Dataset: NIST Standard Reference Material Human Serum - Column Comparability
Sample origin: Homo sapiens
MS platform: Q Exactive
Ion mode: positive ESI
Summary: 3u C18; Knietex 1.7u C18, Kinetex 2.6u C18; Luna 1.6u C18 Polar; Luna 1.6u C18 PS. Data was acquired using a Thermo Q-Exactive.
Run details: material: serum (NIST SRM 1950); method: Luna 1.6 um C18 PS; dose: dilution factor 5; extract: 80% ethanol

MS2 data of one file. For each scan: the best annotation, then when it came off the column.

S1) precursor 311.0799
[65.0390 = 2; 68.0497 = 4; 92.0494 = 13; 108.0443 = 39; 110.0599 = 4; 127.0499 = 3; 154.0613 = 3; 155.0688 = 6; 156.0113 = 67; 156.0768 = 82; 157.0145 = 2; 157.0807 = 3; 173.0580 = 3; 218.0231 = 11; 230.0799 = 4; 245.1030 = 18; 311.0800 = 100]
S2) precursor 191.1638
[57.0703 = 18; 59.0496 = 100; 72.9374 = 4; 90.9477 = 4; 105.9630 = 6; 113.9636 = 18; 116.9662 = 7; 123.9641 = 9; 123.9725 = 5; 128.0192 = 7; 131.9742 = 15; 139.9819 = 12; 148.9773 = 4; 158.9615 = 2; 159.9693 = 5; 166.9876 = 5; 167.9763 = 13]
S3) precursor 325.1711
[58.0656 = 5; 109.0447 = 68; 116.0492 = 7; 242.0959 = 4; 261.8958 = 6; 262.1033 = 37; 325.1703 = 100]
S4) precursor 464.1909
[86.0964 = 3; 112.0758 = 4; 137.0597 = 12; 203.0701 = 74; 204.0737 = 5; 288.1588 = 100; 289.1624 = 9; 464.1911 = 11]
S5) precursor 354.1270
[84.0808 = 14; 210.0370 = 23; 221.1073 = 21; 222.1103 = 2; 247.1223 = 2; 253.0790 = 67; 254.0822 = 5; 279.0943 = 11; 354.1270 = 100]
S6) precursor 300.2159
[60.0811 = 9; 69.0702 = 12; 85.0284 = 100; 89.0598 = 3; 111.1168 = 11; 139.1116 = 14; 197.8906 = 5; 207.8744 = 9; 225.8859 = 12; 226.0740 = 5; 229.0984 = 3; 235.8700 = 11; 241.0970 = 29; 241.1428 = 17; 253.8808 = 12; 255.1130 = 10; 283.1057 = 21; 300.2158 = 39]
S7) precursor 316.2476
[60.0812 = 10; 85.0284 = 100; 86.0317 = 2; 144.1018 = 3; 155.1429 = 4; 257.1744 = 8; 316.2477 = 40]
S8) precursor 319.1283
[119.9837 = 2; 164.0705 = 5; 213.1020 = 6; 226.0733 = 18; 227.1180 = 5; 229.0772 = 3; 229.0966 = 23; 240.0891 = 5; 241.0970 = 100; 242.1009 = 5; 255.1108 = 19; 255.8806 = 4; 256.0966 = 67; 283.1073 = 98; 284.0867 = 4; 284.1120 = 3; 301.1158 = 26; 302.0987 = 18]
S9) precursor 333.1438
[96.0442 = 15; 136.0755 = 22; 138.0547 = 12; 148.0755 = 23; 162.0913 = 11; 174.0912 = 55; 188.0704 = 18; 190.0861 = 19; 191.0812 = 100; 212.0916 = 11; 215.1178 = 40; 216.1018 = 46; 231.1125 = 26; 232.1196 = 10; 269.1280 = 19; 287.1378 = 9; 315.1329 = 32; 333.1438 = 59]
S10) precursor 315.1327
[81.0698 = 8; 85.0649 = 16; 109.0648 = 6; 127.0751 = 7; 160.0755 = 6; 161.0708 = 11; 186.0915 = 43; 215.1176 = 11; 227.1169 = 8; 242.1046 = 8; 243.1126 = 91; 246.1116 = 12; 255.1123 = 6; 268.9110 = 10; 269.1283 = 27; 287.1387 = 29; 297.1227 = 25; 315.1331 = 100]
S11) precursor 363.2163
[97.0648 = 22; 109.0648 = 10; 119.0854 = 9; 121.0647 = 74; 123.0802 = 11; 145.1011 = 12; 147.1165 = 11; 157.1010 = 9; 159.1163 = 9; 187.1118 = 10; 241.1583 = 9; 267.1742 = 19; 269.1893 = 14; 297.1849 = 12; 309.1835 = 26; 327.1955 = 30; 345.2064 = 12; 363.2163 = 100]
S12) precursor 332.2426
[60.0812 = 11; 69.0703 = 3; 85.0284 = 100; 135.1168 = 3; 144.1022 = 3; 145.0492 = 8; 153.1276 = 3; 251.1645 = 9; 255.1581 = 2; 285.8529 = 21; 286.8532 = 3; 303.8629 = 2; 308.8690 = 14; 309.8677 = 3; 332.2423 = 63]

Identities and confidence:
S1 (311.0799): [M+H]+, C12H14N4O4S, COc1cc(NS(=O)(=O)c2ccc(N)cc2)nc(OC)n1, Sulfadimethoxine [level 2] Ambiguous: Sulfadoxine (COc1ncnc(NS(=O)(=O)c2ccc(N)cc2)c1OC) fits too. Eluted at 5.0 min.
Fragment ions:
  m/z 65.0390 C5H5+
  m/z 92.0494 C6H6N+
  m/z 108.0443 C6H6NO+
  m/z 110.0599 C6H8NO+
  m/z 127.0499 C5H7N2O2+
  m/z 154.0613 C6H8N3O2+
  m/z 156.0113 C6H6NO2S+
  m/z 156.0768 C6H10N3O2+
  m/z 218.0231 C6H8N3O4S+
  m/z 245.1030 C12H13N4O2+
  m/z 311.0800 C12H15N4O4S+ (precursor)
S2 (191.1638): Ion C10H23O3+, likely [M+H]+ of C10H22O3; structure open. Eluted at 5.4 min.
Fragment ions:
  m/z 57.0703 C4H9+
  m/z 59.0496 C3H7O+
S3 (325.1711): Level 2: Citalopram | C20H21FN2O | [M+H]+ | CN(C)CCCC1(c2ccc(F)cc2)OCc2cc(C#N)ccc21. Eluted at 4.6 min.
Fragment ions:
  m/z 58.0656 C3H8N+ dimethyliminium
  m/z 109.0447 C7H6F+ fluorobenzyl
  m/z 116.0492 C8H6N+
  m/z 262.1033 C18H13FN+
  m/z 325.1703 C20H22FN2O+ (precursor)
S4 (464.1909): Ion C23H30NO9+, likely [M+H]+ of C23H29NO9; structure open. Eluted at 5.1 min.
Chance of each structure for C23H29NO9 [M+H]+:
  21% COc1cc(C=CC=CC(=O)N2CCCCC2)ccc1OC1OC(C(=O)O)C(O)C(O)C1O (in silico)
  3% COc1ccc(C=CC=CC(=O)N2CCCCC2)cc1OC1OC(C(=O)O)C(O)C(O)C1O (in silico)
  76% none of these
Fragment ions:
  m/z 112.0758 C6H10NO+
  m/z 137.0597 C8H9O2+
  m/z 203.0701 C12H11O3+
  m/z 288.1588 C17H22NO3+
  m/z 464.1911 C23H30NO9+ (precursor)
S5 (354.1270): Ion C19H20N3O2S+, likely [M+H]+ of C19H19N3O2S; structure open. Eluted at 4.6 min.
Chance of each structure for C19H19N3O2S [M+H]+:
  20% O=C(O)CN1CCN(C2=Nc3ccccc3Sc3ccccc32)CC1 (in silico)
  80% none of these
Fragment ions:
  m/z 84.0808 C5H10N+
  m/z 210.0370 C13H8NS+
  m/z 221.1073 C15H13N2+
  m/z 253.0790 C15H13N2S+
  m/z 279.0943 C17H15N2S+
  m/z 354.1270 C19H20N3O2S+ (precursor)
S6 (300.2159): [M+H]+ of CAR 9:1, C16H29NO4 (rule-based lipid annotation). Eluted at 4.4 min.
Fragment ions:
  m/z 60.0811 C3H10N+
  m/z 69.0702 C5H9+
  m/z 85.0284 C4H5O2+
  m/z 111.1168 C8H15+
  m/z 139.1116 C9H15O+
  m/z 241.1428 C13H21O4+
  m/z 300.2158 C16H30NO4+ (precursor)
S7 (316.2476): [M+H]+ of CAR 10:0, C17H33NO4; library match, given at the level the spectrum supports. The spectrum gives chain length, not branching or attachment site. Eluted at 5.2 min.
Fragment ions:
  m/z 60.0812 C3H10N+
  m/z 85.0284 C4H5O2+
  m/z 144.1018 C7H14NO2+
  m/z 155.1429 C10H19O+
  m/z 257.1744 C14H25O4+
  m/z 316.2477 C17H34NO4+ (precursor)
S8 (319.1283): Ion C16H19N2O5+, likely [M+H]+ of C16H18N2O5; structure open. Eluted at 4.4 min.
Chance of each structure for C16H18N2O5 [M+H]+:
  19% C=CC1=C(C)C(=O)NC1(O)C=C1NC(=O)C(CCC(=O)O)=C1C
  8% C=CC1=C(C)C(=O)NC1=CC1(O)NC(=O)C(CCC(=O)O)=C1C
  6% C=CC1=C(C)C(O)(C=C2NC(=O)C(CCC(=O)O)=C2C)NC1=O
  67% none of these
Fragment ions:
  m/z 164.0705 C9H10NO2+
  m/z 213.1020 C13H13N2O+
  m/z 226.0733 C13H10N2O2+•
  m/z 227.1180 C14H15N2O+
  m/z 229.0966 C13H13N2O2+
  m/z 241.0970 C14H13N2O2+
  m/z 255.1108 C12H17NO5+•
  m/z 256.0966 C15H14NO3+
  m/z 283.1073 C16H15N2O3+
S9 (333.1438): Ion C17H21N2O5+, likely [M+H]+ of C17H20N2O5; structure open. Eluted at 4.8 min.
Fragment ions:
  m/z 96.0442 C5H6NO+
  m/z 136.0755 C8H10NO+
  m/z 138.0547 C7H8NO2+
  m/z 148.0755 C9H10NO+
  m/z 162.0913 C10H12NO+
  m/z 174.0912 C11H12NO+
  m/z 188.0704 C11H10NO2+
  m/z 190.0861 C11H12NO2+
  m/z 191.0812 C10H11N2O2+
  m/z 212.0916 C10H14NO4+
  m/z 215.1178 C13H15N2O+
  m/z 216.1018 C13H14NO2+
  m/z 231.1125 C13H15N2O2+
  m/z 232.1196 C13H16N2O2+•
  m/z 269.1280 C16H17N2O2+
  m/z 287.1378 C16H19N2O3+
  m/z 315.1329 C17H19N2O4+
  m/z 333.1438 C17H21N2O5+ (precursor)
S10 (315.1327): Ion formula C17H19N2O4+; adduct and structure open. Eluted at 5.5 min.
Fragment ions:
  m/z 81.0698 C6H9+
  m/z 85.0649 C5H9O+
  m/z 109.0648 C7H9O+
  m/z 127.0751 C7H11O2+
  m/z 160.0755 C10H10NO+
  m/z 161.0708 C9H9N2O+
  m/z 186.0915 C12H12NO+
  m/z 215.1176 C13H15N2O+
  m/z 227.1169 C14H15N2O+
  m/z 243.1126 C14H15N2O2+
  m/z 246.1116 C14H16NO3+
  m/z 255.1123 C15H15N2O2+
  m/z 269.1283 C16H17N2O2+
  m/z 287.1387 C16H19N2O3+
  m/z 297.1227 C17H17N2O3+
  m/z 315.1331 C17H19N2O4+ (precursor)
S11 (363.2163): Hydrocortisone, C21H30O5, [M+H]+, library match (level 2). SMILES C1(=O)C=C2CCC3C(C(O)CC4(C)C3CCC4(O)C(=O)CO)C2(C)CC1. Eluted at 5.2 min.
Fragment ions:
  m/z 97.0648 C6H9O+
  m/z 109.0648 C7H9O+
  m/z 119.0854 C9H11+
  m/z 121.0647 C8H9O+
  m/z 123.0802 C8H11O+
  m/z 145.1011 C11H13+
  m/z 147.1165 C11H15+
  m/z 157.1010 C12H13+
  m/z 159.1163 C12H15+
  m/z 187.1118 C13H15O+
  m/z 241.1583 C17H21O+
  m/z 267.1742 C19H23O+
  m/z 269.1893 C19H25O+
  m/z 297.1849 C20H25O2+
  m/z 309.1835 C21H25O2+
  m/z 327.1955 C21H27O3+
  m/z 345.2064 C21H29O4+
  m/z 363.2163 C21H31O5+ (precursor)
S12 (332.2426): CAR 10:0;O, C17H33NO5, [M+H]+; acylcarnitine by its class-specific fragments. Eluted at 4.6 min.
Fragment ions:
  m/z 60.0812 C3H10N+
  m/z 85.0284 C4H5O2+
  m/z 145.0492 C6H9O4+
  m/z 251.1645 C15H23O3+
  m/z 332.2423 C17H34NO5+ (precursor)
